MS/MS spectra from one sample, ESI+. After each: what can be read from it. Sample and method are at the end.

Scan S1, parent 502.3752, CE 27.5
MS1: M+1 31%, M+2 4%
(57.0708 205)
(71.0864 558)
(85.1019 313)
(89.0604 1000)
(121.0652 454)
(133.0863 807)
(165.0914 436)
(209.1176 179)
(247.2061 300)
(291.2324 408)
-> The ion is C27H52NO7+. Likely class: Benzene and substituted derivatives. Retention time: 2.3 min.

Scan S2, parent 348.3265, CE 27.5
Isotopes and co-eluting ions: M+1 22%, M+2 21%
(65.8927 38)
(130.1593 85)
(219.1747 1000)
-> The ion is C23H42NO+. Likely class: Benzene and substituted derivatives. Retention time: 1.0 min.

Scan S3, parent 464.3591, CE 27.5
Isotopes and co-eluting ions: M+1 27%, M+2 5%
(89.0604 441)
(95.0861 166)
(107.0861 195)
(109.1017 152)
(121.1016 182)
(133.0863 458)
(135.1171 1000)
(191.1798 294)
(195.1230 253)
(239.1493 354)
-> Best formula C24H46O7 as [M+NH4]+; not identified further. Retention time: 0.7 min.

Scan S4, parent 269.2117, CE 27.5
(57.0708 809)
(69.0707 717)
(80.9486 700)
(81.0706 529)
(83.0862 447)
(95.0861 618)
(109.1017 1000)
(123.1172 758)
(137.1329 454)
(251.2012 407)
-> The ion is C16H29O3+. Retention time: 1.7 min.

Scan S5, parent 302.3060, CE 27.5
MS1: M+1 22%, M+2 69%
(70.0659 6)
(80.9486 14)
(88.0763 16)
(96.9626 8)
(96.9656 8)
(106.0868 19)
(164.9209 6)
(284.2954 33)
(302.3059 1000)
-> The ion is C18H40NO2+. Retention time: 1.6 min.

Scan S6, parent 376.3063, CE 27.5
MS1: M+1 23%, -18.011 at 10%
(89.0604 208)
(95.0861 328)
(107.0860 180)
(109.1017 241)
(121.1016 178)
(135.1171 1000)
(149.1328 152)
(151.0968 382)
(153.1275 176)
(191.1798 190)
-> Likely formula C20H38O5 ([M+NH4]+, ion C20H42NO5+). Retention time: 1.0 min.

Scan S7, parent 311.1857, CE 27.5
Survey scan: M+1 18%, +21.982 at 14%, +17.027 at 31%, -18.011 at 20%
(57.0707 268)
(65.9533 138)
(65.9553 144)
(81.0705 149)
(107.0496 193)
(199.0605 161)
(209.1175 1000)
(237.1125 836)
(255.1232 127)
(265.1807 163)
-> Best ion formula, uncertain: C17H27O5+. Retention time: 1.1 min.

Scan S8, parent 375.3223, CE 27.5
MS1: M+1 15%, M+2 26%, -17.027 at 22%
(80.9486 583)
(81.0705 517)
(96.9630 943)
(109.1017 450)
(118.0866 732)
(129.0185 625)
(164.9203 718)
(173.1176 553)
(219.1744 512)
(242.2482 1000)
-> The ion is C20H43N2O4+. Another ion of the same compound would help confirm this. Retention time: 1.1 min.

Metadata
Species: Homo sapiens
Instrument: Thermo Q Exactive Orbitrap
Study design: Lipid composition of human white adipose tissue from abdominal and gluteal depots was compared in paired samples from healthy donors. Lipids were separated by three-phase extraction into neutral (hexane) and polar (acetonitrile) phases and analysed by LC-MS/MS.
Extract: hexane phase (neutral lipids)
Clinical group: healthy
Material: adipose tissue
This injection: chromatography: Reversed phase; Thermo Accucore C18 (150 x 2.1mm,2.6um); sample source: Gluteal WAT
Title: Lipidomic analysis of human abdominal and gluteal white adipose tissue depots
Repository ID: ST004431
